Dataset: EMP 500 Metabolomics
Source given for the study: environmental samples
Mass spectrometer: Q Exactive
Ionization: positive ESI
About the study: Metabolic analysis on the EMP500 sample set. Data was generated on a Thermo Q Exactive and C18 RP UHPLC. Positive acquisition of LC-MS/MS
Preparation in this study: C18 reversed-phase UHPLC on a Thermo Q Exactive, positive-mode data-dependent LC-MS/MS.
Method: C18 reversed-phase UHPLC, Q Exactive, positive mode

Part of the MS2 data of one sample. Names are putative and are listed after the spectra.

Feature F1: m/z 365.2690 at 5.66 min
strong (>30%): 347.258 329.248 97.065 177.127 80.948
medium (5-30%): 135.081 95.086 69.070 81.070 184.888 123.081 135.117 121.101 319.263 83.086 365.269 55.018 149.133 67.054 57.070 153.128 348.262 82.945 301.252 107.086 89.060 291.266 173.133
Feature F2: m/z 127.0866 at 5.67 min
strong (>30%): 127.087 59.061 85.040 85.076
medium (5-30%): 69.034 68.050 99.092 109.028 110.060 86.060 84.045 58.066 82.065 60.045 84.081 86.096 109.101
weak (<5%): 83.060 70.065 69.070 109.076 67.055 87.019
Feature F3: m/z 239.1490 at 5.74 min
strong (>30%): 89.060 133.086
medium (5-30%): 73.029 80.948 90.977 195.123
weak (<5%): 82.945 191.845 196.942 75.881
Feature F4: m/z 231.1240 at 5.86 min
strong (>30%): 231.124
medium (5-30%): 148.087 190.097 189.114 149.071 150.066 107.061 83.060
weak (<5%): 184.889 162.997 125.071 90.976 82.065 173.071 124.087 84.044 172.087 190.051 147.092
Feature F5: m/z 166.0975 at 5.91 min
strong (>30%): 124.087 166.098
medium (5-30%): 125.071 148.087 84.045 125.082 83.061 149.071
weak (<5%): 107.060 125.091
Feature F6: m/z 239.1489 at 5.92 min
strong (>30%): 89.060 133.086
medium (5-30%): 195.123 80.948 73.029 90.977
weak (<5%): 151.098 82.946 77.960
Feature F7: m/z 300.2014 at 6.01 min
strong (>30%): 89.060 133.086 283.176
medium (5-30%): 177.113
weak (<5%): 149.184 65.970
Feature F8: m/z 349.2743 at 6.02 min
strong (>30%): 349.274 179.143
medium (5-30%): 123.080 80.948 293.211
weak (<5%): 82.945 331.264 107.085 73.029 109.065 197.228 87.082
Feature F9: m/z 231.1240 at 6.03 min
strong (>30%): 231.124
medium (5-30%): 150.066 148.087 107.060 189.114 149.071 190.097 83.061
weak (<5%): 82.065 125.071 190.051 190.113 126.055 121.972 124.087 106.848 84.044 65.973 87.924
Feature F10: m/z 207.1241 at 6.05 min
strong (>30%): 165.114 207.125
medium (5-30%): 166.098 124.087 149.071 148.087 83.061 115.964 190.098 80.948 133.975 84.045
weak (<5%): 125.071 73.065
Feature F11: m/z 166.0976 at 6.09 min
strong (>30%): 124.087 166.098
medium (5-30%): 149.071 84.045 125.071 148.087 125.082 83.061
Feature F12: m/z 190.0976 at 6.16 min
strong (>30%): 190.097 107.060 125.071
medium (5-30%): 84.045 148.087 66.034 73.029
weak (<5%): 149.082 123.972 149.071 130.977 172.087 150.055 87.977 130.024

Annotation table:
F1 (365.2690): The ion is C22H37O4+.
Peak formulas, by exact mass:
365.269 = precursor
347.258 = C22H35O3+ (H2O lost)
329.248 = C22H33O2+ (2 H2O lost)
319.263 = C21H35O2+ (CH2O2 lost)
301.252 = C21H33O+ (CH2O2 + H2O lost)
177.127 = C12H17O+
173.133 = C13H17+
153.128 = C10H17O+
149.133 = C11H17+
135.117 = C10H15+
135.081 = C9H11O+
123.081 = C8H11O+
121.101 = C9H13+
107.086 = C8H11+
97.065 = C6H9O+
95.086 = C7H11+
83.086 = C6H11+
81.070 = C6H9+
69.070 = C5H9+
67.054 = C5H7+
57.070 = C4H9+
55.018 = C3H3O+
F2 (127.0866): The ion is C6H11N2O+.
Peak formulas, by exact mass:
127.087 = precursor
110.060 = C6H8NO+ (NH3 lost)
99.092 = C5H11N2+ (CO lost)
86.060 = C4H8NO+ (C2H3N lost)
85.076 = C4H9N2+ (C2H2O lost)
85.040 = C3H5N2O+ (C3H6 lost)
84.081 = C5H10N+ (HNCO lost)
84.045 = C4H6NO+ (C2H5N lost)
83.060 = C4H7N2+ (C2H4O lost)
82.065 = C5H8N+ (CH3NO lost)
69.034 = C4H5O+ (C2H6N2 lost)
68.050 = C4H6N+ (C2H5NO lost)
60.045 = C2H6NO+ (C4H5N lost)
59.061 = C2H7N2+ (C4H4O lost)
58.066 = C3H8N+ (C3H3NO lost)
F3 (239.1490): Best structure, with high confidence: pentaethylene glycol, OCCOCCOCCOCCOCCO (C10H22O6, [M+H]+). Likely class: Organooxygen compounds.
Peak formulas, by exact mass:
195.123 = C8H19O5+ (C2H4O lost)
133.086 = C6H13O3+ (*CCOCCOCCO)
89.060 = C4H9O2+ (*CCOCCO)
73.029 = C3H5O2+
Candidates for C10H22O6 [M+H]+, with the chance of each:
pentaethylene glycol, OCCOCCOCCOCCOCCO: 91%
other: 9%
F4 (231.1240): The ion is C12H15N4O+.
Peak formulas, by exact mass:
231.124 = precursor
190.097 = C10H12N3O+ (C2H3N lost)
189.114 = C10H13N4+ (C2H2O lost)
173.071 = C10H9N2O+ (C2H6N2 lost)
172.087 = C10H10N3+ (C2H5NO lost)
150.066 = C7H8N3O+ (C5H7N lost)
149.071 = C8H9N2O+ (C4H6N2 lost)
148.087 = C8H10N3+ (C4H5NO lost)
125.071 = C6H9N2O+
124.087 = C6H10N3+
107.061 = C6H7N2+
84.044 = C4H6NO+
83.060 = C4H7N2+
82.065 = C5H8N+
F5 (166.0975): Ion C8H12N3O+, likely [M+H]+ of C8H11N3O; structure open.
Peak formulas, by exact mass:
166.098 = precursor
149.071 = C8H9N2O+ (NH3 lost)
148.087 = C8H10N3+ (H2O lost)
125.071 = C6H9N2O+ (C2H3N lost)
124.087 = C6H10N3+ (C2H2O lost)
107.060 = C6H7N2+ (C2H5NO lost)
84.045 = C4H6NO+ (C4H6N2 lost)
83.061 = C4H7N2+ (C4H5NO lost)
Candidates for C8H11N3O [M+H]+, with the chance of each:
N-(2,5-dimethylpyrimidin-4-yl)acetamide, CC(=O)Nc1nc(C)ncc1C (in silico): 9%
CC(=O)Nc1cnc(C)nc1C (in silico): 4%
CC(=O)Nc1nc(C)cnc1C (in silico): 4%
other: 83%
F6 (239.1489): Best structure, with high confidence: pentaethylene glycol, OCCOCCOCCOCCOCCO (C10H22O6, [M+H]+). Likely class: Organooxygen compounds.
Peak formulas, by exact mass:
195.123 = C8H19O5+ (C2H4O lost)
133.086 = C6H13O3+ (*CCOCCOCCO)
89.060 = C4H9O2+ (*CCOCCO)
73.029 = C3H5O2+
Candidates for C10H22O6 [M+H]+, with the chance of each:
pentaethylene glycol, OCCOCCOCCOCCOCCO: 91%
other: 9%
F7 (300.2014): Best structure, with high confidence: Hexaethylene glycol, OCCOCCOCCOCCOCCOCCO (C12H26O7, [M+NH4]+). Likely class: Organooxygen compounds.
Peak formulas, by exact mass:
283.176 = C12H27O7+ (NH3 lost)
133.086 = C6H13O3+ (*CCOCCOCCO)
89.060 = C4H9O2+ (*CCOCCO)
Candidates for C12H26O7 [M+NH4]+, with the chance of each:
Hexaethylene glycol, OCCOCCOCCOCCOCCOCCO: 94%
other: 6%
F8 (349.2743): Best ion formula, uncertain: C22H37O3+.
Peak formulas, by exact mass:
349.274 = precursor
331.264 = C22H35O2+ (H2O lost)
293.211 = C18H29O3+ (C4H8 lost)
197.228 = C14H29+
179.143 = C12H19O+
123.080 = C8H11O+
109.065 = C7H9O+
107.085 = C8H11+
73.029 = C3H5O2+
F9 (231.1240): The ion is C12H15N4O+.
Peak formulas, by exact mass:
231.124 = precursor
190.097 = C10H12N3O+ (C2H3N lost)
189.114 = C10H13N4+ (C2H2O lost)
150.066 = C7H8N3O+ (C5H7N lost)
149.071 = C8H9N2O+ (C4H6N2 lost)
148.087 = C8H10N3+ (C4H5NO lost)
125.071 = C6H9N2O+
124.087 = C6H10N3+
107.060 = C6H7N2+
83.061 = C4H7N2+
82.065 = C5H8N+
F10 (207.1241): The ion is C10H15N4O+.
Peak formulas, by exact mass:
207.125 = precursor
190.098 = C10H12N3O+ (NH3 lost)
166.098 = C8H12N3O+ (C2H3N lost)
165.114 = C8H13N4+ (C2H2O lost)
149.071 = C8H9N2O+ (C2H6N2 lost)
148.087 = C8H10N3+ (C2H5NO lost)
125.071 = C6H9N2O+ (C4H6N2 lost)
124.087 = C6H10N3+ (C4H5NO lost)
84.045 = C4H6NO+
83.061 = C4H7N2+
73.065 = C4H9O+
F11 (166.0976): The ion is C8H12N3O+.
Peak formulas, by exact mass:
166.098 = precursor
149.071 = C8H9N2O+ (NH3 lost)
148.087 = C8H10N3+ (H2O lost)
125.071 = C6H9N2O+ (C2H3N lost)
124.087 = C6H10N3+ (C2H2O lost)
84.045 = C4H6NO+ (C4H6N2 lost)
83.061 = C4H7N2+ (C4H5NO lost)
F12 (190.0976): The ion is C10H12N3O+.
Peak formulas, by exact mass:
190.097 = precursor
172.087 = C10H10N3+ (H2O lost)
149.071 = C8H9N2O+ (C2H3N lost)
148.087 = C8H10N3+ (C2H2O lost)
125.071 = C6H9N2O+ (C4H3N lost)
107.060 = C6H7N2+ (C4H5NO lost)
84.045 = C4H6NO+
66.034 = C4H4N+
